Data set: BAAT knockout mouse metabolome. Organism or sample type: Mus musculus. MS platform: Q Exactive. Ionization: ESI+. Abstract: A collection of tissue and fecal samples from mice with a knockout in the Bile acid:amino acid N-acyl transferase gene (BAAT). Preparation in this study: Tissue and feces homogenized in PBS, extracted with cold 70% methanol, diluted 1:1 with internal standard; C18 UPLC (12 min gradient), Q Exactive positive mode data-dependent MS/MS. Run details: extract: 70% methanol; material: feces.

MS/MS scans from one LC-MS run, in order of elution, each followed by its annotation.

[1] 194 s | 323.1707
278.1125 100 C13H16N3O4+
264.1343 7 C13H18N3O3+
260.1041 27
232.1069 6 C12H14N3O2+
152.0720 4
141.0658 18 C6H9N2O2+
130.0636 6
127.0864 9 C6H11N2O+
120.0440 7 C7H6NO+
107.0488 5 C7H7O+
102.0910 6 C5H12NO+
86.0962 5 C5H12N+
84.0805 18 C5H10N+
72.0807 5 C4H10N+
70.0651 12 C4H8N+
60.0557 25
58.0652 10 C3H8N+
56.0493 4
Annotation: The ion is C15H23N4O4+.

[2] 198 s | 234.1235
234.1239 100 C12H16N3O2+ precursor
217.0956 4
205.0972 3 C11H13N2O2+
203.0819 10 C11H11N2O2+
190.1334 14 C11H16N3+
182.0808 3
179.0815 6 C9H11N2O2+
150.0551 9 C8H8NO2+
146.0970 4 C10H12N+
132.0804 3 C9H10N+
108.0809 6 C7H10N+
95.0603 17 C5H7N2+
85.0756 3 C4H9N2+
83.0602 3 C4H7N2+
74.0601 4 C3H8NO+
70.0650 6 C4H8N+
58.0653 3 C3H8N+
56.0495 4 C3H6N+
Annotation: Ion formula probably C12H16N3O2+.

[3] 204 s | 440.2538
440.2537 100 C25H34N3O4+ precursor
423.2269 26 C25H31N2O4+
369.1800 25 C21H25N2O4+
352.1533 41 C21H22NO4+
351.1665 6
253.0856 8 C16H13O3+
246.1124 16 C14H16NO3+
147.0438 16 C9H7O2+
131.0496 7 C9H7O+
121.0284 9 C7H5O2+
112.1117 10 C7H14N+
110.0712 10 C5H8N3+
107.0490 37 C7H7O+
100.0755 13 C5H10NO+
91.0677 6
84.0806 30 C5H10N+
72.0807 100 C4H10N+
70.0651 17 C4H8N+
Annotation: Formula only (level 4): ion C25H34N3O4+; adduct uncertain.

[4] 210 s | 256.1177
256.1173 58 C12H18NO5+ precursor
238.1070 100 C12H16NO4+
238.0533 6
210.1129 4
192.1015 55 C11H14NO2+
150.0547 8 C8H8NO2+
149.0597 10 C9H9O2+
140.0703 4
136.0390 14 C7H6NO2+
126.0547 4 C6H8NO2+
124.0392 24 C6H6NO2+
122.0598 4
109.0281 5 C6H5O2+
96.0444 4
84.0806 8 C5H10N+
70.0650 8 C4H8N+
69.0699 7 C5H9+
67.0540 4 C5H7+
Annotation: Likely formula C12H17NO5 ([M+H]+, ion C12H18NO5+).

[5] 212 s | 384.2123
384.2121 100 C18H30N3O6+ precursor
366.2018 5 C18H28N3O5+
338.2070 30 C17H28N3O4+
320.1971 6 C17H26N3O3+
293.1854 5 C16H25N2O3+
292.1707 4
257.1661 5
235.0373 4
213.1230 5 C10H17N2O3+
169.0773 5
156.0765 7 C6H10N3O2+
116.0705 7 C5H10NO2+
110.0712 56 C5H8N3+
95.0603 16 C5H7N2+
84.0807 21 C5H10N+
83.0602 12 C4H7N2+
72.0805 8 C4H10N+
70.0650 23 C4H8N+
Annotation: Likely formula C18H29N3O6 ([M+H]+, ion C18H30N3O6+).
Chance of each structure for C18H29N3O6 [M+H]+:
O=C(O)CCCCCCCCCC(O)C(=O)NC(Cc1cnc[nH]1)C(=O)O (in silico): 12%
O=C(CCCCCCCC(=O)OCCCO)NC(Cc1c[nH]cn1)C(=O)O (in silico): 3%
something else: 85%

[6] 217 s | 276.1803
276.1803 61 C13H26NO5+ precursor
216.1591 100 C11H22NO3+
198.1485 20 C11H20NO2+
109.1009 5 C8H13+
95.0853 3
91.0541 4
84.0806 3
74.0599 4
72.0443 14 C3H6NO+
67.0542 6 C5H7+
62.0601 8 C2H8NO+
56.0497 4
Annotation: Likely formula C13H25NO5 ([M+H]+, ion C13H26NO5+).

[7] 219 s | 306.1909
306.1899 100 C14H28NO6+ precursor
288.1801 13 C14H26NO5+
270.1699 9 C14H24NO4+
252.1584 14 C14H22NO3+
246.1694 44 C12H24NO4+
228.1589 63 C12H22NO3+
210.1488 38 C12H20NO2+
176.1068 24 C11H14NO+
164.0700 7 C9H10NO2+
132.0651 11 C5H10NO3+
91.0679 7
91.0541 10 C7H7+
81.0696 7 C6H9+
79.0539 8 C6H7+
72.0442 14 C3H6NO+
70.0650 15 C4H8N+
67.0541 9 C5H7+
62.0600 11 C2H8NO+
Annotation: Likely formula C14H27NO6 ([M+H]+, ion C14H28NO6+).

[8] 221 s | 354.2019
354.2013 100 C17H28N3O5+ precursor
308.1959 58 C16H26N3O3+
290.1865 8 C16H24N3O2+
275.1732 4
273.1588 5 C16H21N2O2+
272.1744 6 C16H22N3O+
110.0712 18 C5H8N3+
95.0600 9 C5H7N2+
93.0697 5 C7H9+
86.0961 4 C5H12N+
84.0805 11 C5H10N+
83.0599 4 C4H7N2+
81.0696 4 C6H9+
79.0541 4 C6H7+
72.0807 5 C4H10N+
70.0650 11 C4H8N+
67.0542 4 C5H7+
55.0544 9 C4H7+
Annotation: Likely formula C17H27N3O5 ([M+H]+, ion C17H28N3O5+).
Chance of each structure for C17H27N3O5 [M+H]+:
O=C(O)CCCCCCCCCC(=O)NC(Cc1cnc[nH]1)C(=O)O (in silico): 18%
CCCCCC1OC(O)CC1n1cnc(CC(NC(C)=O)C(=O)O)c1: 10%
something else: 72%

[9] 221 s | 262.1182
262.1183 13 C13H16N3O3+ precursor
234.1232 100 C12H16N3O2+
233.0914 6 C12H13N2O3+
216.0479 4
191.0812 3
184.1329 5
176.0703 4
170.0596 4
150.0546 12 C8H8NO2+
148.0392 4
132.0810 3
130.0648 4
113.0709 27 C5H9N2O+
97.0759 4 C5H9N2+
85.0759 7 C4H9N2+
71.0602 6 C3H7N2+
70.0651 9 C4H8N+
56.0497 4 C3H6N+
Annotation: Likely formula C13H15N3O3 ([M+H]+, ion C13H16N3O3+).

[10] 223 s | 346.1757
346.1747 100 C18H24N3O4+ precursor
328.1657 30 C18H22N3O3+
241.1333 13 C15H17N2O+
223.1224 15 C15H15N2+
201.1232 44 C9H17N2O3+
155.1178 40 C8H15N2O+
142.0865 25 C7H12NO2+
130.0652 22 C9H8N+
128.0708 27 C6H10NO2+
113.1076 18 C6H13N2+
110.0712 16 C5H8N3+
98.0963 20 C6H12N+
96.0806 29 C6H10N+
86.0963 47 C5H12N+
84.0807 64 C5H10N+
82.0649 11 C5H8N+
72.0807 11 C4H10N+
70.0652 27 C4H8N+
Annotation: Ion formula probably C18H24N3O4+.
Chance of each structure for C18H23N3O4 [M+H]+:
CC(=O)NC(CCCCNCC(=O)c1c[nH]c2ccccc12)C(=O)O (in silico): 16%
something else: 84%

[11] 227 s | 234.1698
234.1694 100 C11H24NO4+ precursor
216.1586 31 C11H22NO3+
188.0721 4
174.1486 75 C9H20NO2+
172.1697 4 C10H22NO+
156.1381 85 C9H18NO+
132.0654 16 C5H10NO3+
112.1119 11 C7H14N+
107.0489 5 C7H7O+
104.0703 17 C4H10NO2+
100.0751 4 C5H10NO+
95.0854 19 C7H11+
88.0754 5 C4H10NO+
72.0443 15 C3H6NO+
70.0651 6 C4H8N+
69.0699 8 C5H9+
67.0542 5 C5H7+
62.0602 15 C2H8NO+
Annotation: Likely formula C11H23NO4 ([M+H]+, ion C11H24NO4+).
Chance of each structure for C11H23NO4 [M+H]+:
CCCCCC(O)C(CC(=O)O)NCCO (in silico): 10%
something else: 90%

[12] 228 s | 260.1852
260.1849 15 C13H26NO4+ precursor
74.0599 100 C3H8NO+
56.0496 13 C3H6N+
Annotation: Ion formula probably C13H26NO4+.

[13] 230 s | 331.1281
331.1282 100 C17H19N2O5+ precursor
313.1173 46 C17H17N2O4+
295.1078 25 C17H15N2O3+
285.1217 16 C16H17N2O3+
277.0958 15 C17H13N2O2+
267.1127 15 C16H15N2O2+
249.1015 19 C16H13N2O+
241.0598 10 C13H9N2O3+
235.0857 6 C15H11N2O+
231.0907 8 C16H11N2+
224.0943 7 C14H12N2O+•
221.1068 8 C15H13N2+
213.0654 12 C12H9N2O2+
208.0984 6 C14H12N2+•
206.0834 7 C14H10N2+•
194.0964 6 C14H12N+
84.0806 11 C5H10N+
70.0651 13 C4H8N+
Annotation: Ion formula probably C17H19N2O5+.
Chance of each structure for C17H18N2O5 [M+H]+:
CC(O)C(O)CC(O)c1nc(C(=O)O)cc2c1[nH]c1ccccc12 (in silico): 5%
O=C(O)c1cc2c([nH]c3ccccc32)c(C(O)CCC(O)CO)n1 (in silico): 3%
O=C(O)CCCc1[nH]c2ccnc3c2c1C1=CCC(O)C1OC3O: 3%
something else: 89%

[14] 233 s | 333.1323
297.1115 97 C18H17O4+
279.1008 36 C18H15O3+
255.1018 7 C16H15O3+
237.0904 6 C16H13O2+
205.0856 18 C12H13O3+
187.0750 34 C12H11O2+
179.0699 16 C10H11O3+
161.0594 22 C10H9O2+
159.0802 9 C11H11O+
149.0595 100 C9H9O2+
145.0646 40 C10H9O+
133.0645 6 C9H9O+
123.0439 76 C7H7O2+
121.0648 10 C8H9O+
105.0699 5 C8H9+
84.0806 6
81.0696 6 C6H9+
68.9969 6 C3HO2+
Annotation: The ion is C18H21O6+.

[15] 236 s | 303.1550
286.1265 6
285.1466 5
285.1187 5
257.1500 12 C12H21N2O4+
198.1122 28 C10H16NO3+
172.0602 8 C7H10NO4+
170.1174 10 C9H16NO2+
162.0545 18 C9H8NO2+
160.0947 5
159.0912 5 C10H11N2+
144.1014 14 C7H14NO2+
132.1017 24 C6H14NO2+
130.0497 86 C5H8NO3+
86.0963 100 C5H12N+
84.0807 5 C5H10N+
84.0442 62 C4H6NO+
70.0650 11 C4H8N+
69.0698 9 C5H9+
Annotation: Likely formula C13H22N2O6 ([M+H]+, ion C13H23N2O6+). Likely class: Carboxylic acids and derivatives.
Chance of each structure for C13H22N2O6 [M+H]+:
CC(=O)NC(CCC(=O)NC(CC(C)C)C(=O)O)C(=O)O (in silico): 19%
something else: 81%

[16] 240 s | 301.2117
301.2115 100 C15H29N2O4+ precursor
283.1078 4
259.2005 6 C13H27N2O3+
241.1897 11 C13H25N2O2+
196.1693 69 C12H22NO+
184.0963 6 C9H14NO3+
168.1375 4 C10H18NO+
156.1016 7 C8H14NO2+
130.0861 25 C6H12NO2+
129.1022 4 C6H13N2O+
128.0703 16 C6H10NO2+
126.0912 4 C7H12NO+
86.0961 5 C5H12N+
85.0645 4 C5H9O+
84.0806 89 C5H10N+
82.0650 6 C5H8N+
70.0650 24 C4H8N+
67.0541 5 C5H7+
Annotation: Likely formula C15H28N2O4 ([M+H]+, ion C15H29N2O4+). Likely class: Carboxylic acids and derivatives.
Chance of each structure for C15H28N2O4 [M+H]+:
CCCCCCC(=O)NCCCCC(NC(C)=O)C(=O)O (in silico): 18%
CCCCCCC(=O)NC(CCCCNC(C)=O)C(=O)O (in silico): 4%
something else: 78%

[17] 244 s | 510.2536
304.1751 35 C14H26NO6+
272.1473 13
176.1280 8 C8H18NO3+
159.1013 60 C8H15O3+
144.1017 20
129.0547 16 C6H9O3+
127.0751 14 C7H11O2+
112.0754 5
111.0439 18 C6H7O2+
99.0803 100 C6H11O+
85.0281 7 C4H5O2+
84.0806 6
83.0491 12 C5H7O+
71.0491 13 C4H7O+
70.0650 10
69.0698 14 C5H9+
67.0541 10 C5H7+
55.0544 6 C4H7+
Annotation: Level 4: C22H40NO12+.

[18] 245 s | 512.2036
494.1926 19 C24H25FN7O4+
468.2129 58 C23H27FN7O3+
353.1126 34 C19H17N2O5+
327.1327 100 C18H19N2O4+
299.1382 43 C17H19N2O3+
287.1381 39 C16H19N2O3+
267.1113 33
239.1174 52 C15H15N2O+
226.1098 21 C9H13FN5O+
225.1022 20
159.1007 16 C8H15O3+
148.0756 31
140.0708 29
122.0599 18 C7H8NO+
99.0803 37 C6H11O+
94.0652 15
84.0805 23 C5H10N+
70.0651 22 C4H8N+
Annotation: Ion C24H27FN7O5+; neutral C24H26FN7O5, RDBE 15; structure open.

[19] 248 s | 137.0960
137.0959 100 C9H13O+ precursor
122.0363 3
119.0854 24 C9H11+
110.0599 2
109.1011 8 C8H13+
109.0647 5 C7H9O+
95.0854 6 C7H11+
95.0490 6 C6H7O+
93.0697 13 C7H9+
81.0697 10 C6H9+
81.0332 2 C5H5O+
80.0892 2
79.0542 2 C6H7+
67.0541 15 C5H7+
55.0544 2 C4H7+
55.0180 3 C3H3O+
Annotation: The ion is C9H13O+.

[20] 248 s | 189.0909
189.0905 59 C12H13O2+ precursor
171.0805 6 C12H11O+
161.0959 100 C11H13O+
147.0804 10 C10H11O+
145.1008 7 C11H13+
143.0854 22 C11H11+
133.1011 22 C10H13+
133.0648 12 C9H9O+
129.0698 4 C10H9+
128.0617 8
119.0855 15 C9H11+
117.0697 21 C9H9+
115.0540 6 C9H7+
107.0486 3
105.0698 25 C8H9+
84.0806 5
79.0540 8 C6H7+
67.0541 7 C5H7+
Annotation: The ion is C12H13O2+.

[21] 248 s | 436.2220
436.2209 100 C25H30N3O4+ precursor
419.1941 26
400.1236 8
348.1224 35 C21H18NO4+
291.0657 19 C18H11O4+
263.0691 20 C17H11O3+
203.0939 7 C12H13NO2+•
179.0341 10 C9H7O4+
178.0492 13 C9H8NO3+
146.0360 38 C9H6O2+•
145.0282 24 C9H5O2+
134.0594 8 C8H8NO+
133.0279 7 C8H5O2+
117.0335 15 C8H5O+
88.0392 11 C3H6NO2+
84.0806 13 C5H10N+
72.0806 16 C4H10N+
70.0650 13 C4H8N+
Annotation: Likely formula C25H29N3O4 ([M+H]+, ion C25H30N3O4+).
Chance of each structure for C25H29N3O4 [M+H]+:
Cadabicine, O=C1C=Cc2ccc(O)c(c2)Oc2ccc(cc2)C=CC(=O)NCCCNCCCCN1: 28%
O=C1C=Cc2ccc(cc2)Oc2cc(ccc2O)C=CC(=O)NCCCNCCCCN1 (in silico): 9%
something else: 63%

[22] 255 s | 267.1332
267.1351 39 C13H19N2O4+ precursor
250.1072 88 C13H16NO4+
249.1240 37
224.1280 75 C12H18NO3+
222.1120 100 C12H16NO3+
178.1226 62 C11H16NO+
166.0503 59 C8H8NO3+
147.0547 12 C8H7N2O+
122.0598 34 C7H8NO+
108.0439 14 C6H6NO+
107.0488 34 C7H7O+
101.0787 13
100.0754 48 C5H10NO+
99.0439 18 C5H7O2+
95.0491 14 C6H7O+
94.0649 20 C6H8N+
80.0497 15 C5H6N+
69.0697 13 C5H9+
Annotation: The ion is C13H19N2O4+.

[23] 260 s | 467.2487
467.2472 79 C22H35N4O7+ precursor
449.2341 23
431.2270 10 C22H31N4O5+
425.2397 10 C20H33N4O6+
407.2284 10 C20H31N4O5+
403.2313 14 C18H33N3O7+•
379.2325 11 C19H31N4O4+
362.2065 55 C19H28N3O4+
361.2228 13
320.1965 24 C17H26N3O3+
316.2013 20 C18H26N3O2+
274.1920 17
191.1173 32 C11H15N2O+
130.0861 14 C6H12NO2+
110.0711 16 C5H8N3+
86.0962 10 C5H12N+
84.0806 100 C5H10N+
70.0651 8 C4H8N+
Annotation: Likely formula C22H34N4O7 ([M+H]+, ion C22H35N4O7+). Likely class: Carboxylic acids and derivatives.

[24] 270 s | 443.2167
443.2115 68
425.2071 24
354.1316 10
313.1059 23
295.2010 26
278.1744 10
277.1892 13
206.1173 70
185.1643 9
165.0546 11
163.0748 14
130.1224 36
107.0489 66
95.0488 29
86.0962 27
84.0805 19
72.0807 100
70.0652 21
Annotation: Unassigned.

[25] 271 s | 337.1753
255.0788 5
214.1081 3
182.0809 85 C9H12NO3+
164.0703 100 C9H10NO2+
136.0755 58 C8H10NO+
124.0755 22 C7H10NO+
121.1009 4 C9H13+
109.1011 4
107.0852 4 C8H11+
105.0696 5 C8H9+
96.0805 5 C6H10N+
95.0855 7 C7H11+
95.0489 4 C6H7O+
93.0696 6 C7H9+
91.0542 3
84.0806 3
81.0697 8 C6H9+
79.0540 4
Annotation: The ion is C17H25N2O5+. Another ion of the same compound would help confirm this.

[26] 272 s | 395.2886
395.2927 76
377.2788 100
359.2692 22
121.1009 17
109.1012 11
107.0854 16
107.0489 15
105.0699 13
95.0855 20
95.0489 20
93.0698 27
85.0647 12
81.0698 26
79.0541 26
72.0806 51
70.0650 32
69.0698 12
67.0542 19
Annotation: Unknown.

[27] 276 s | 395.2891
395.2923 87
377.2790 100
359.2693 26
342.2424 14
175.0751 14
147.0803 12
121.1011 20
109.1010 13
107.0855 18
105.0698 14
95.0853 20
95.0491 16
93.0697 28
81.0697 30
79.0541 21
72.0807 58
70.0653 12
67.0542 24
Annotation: Unknown.

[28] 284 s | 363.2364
309.2063 56 C18H29O4+
291.1955 100 C18H27O3+
273.1843 57 C18H25O2+
125.0959 28 C8H13O+
123.0800 26 C8H11O+
121.1010 62 C9H13+
119.0856 34 C9H11+
107.0856 41 C8H11+
97.1009 38 C7H13+
95.0854 35 C7H11+
95.0489 26 C6H7O+
93.0698 64 C7H9+
83.0852 29 C6H11+
81.0698 84 C6H9+
79.0540 45 C6H7+
69.0698 28 C5H9+
67.0543 46 C5H7+
55.0544 40 C4H7+
Annotation: Likely formula C18H34O7 ([M+H]+, ion C18H35O7+).

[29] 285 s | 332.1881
332.1903 32 C16H30NO4S+ precursor
315.1613 76 C16H27O4S+
255.1585 86 C14H23O4+
237.1478 56 C14H21O3+
219.1378 73 C14H19O2+
201.1274 28 C14H17O+
191.1428 26 C13H19O+
173.1321 54 C13H17+
149.1324 29 C11H17+
135.0802 26 C9H11O+
131.0853 31 C10H11+
121.0646 28 C8H9O+
107.0854 38 C8H11+
95.0854 80 C7H11+
93.0697 59 C7H9+
81.0698 100 C6H9+
79.0541 41 C6H7+
67.0543 50 C5H7+
Annotation: The ion is C16H30NO4S+.
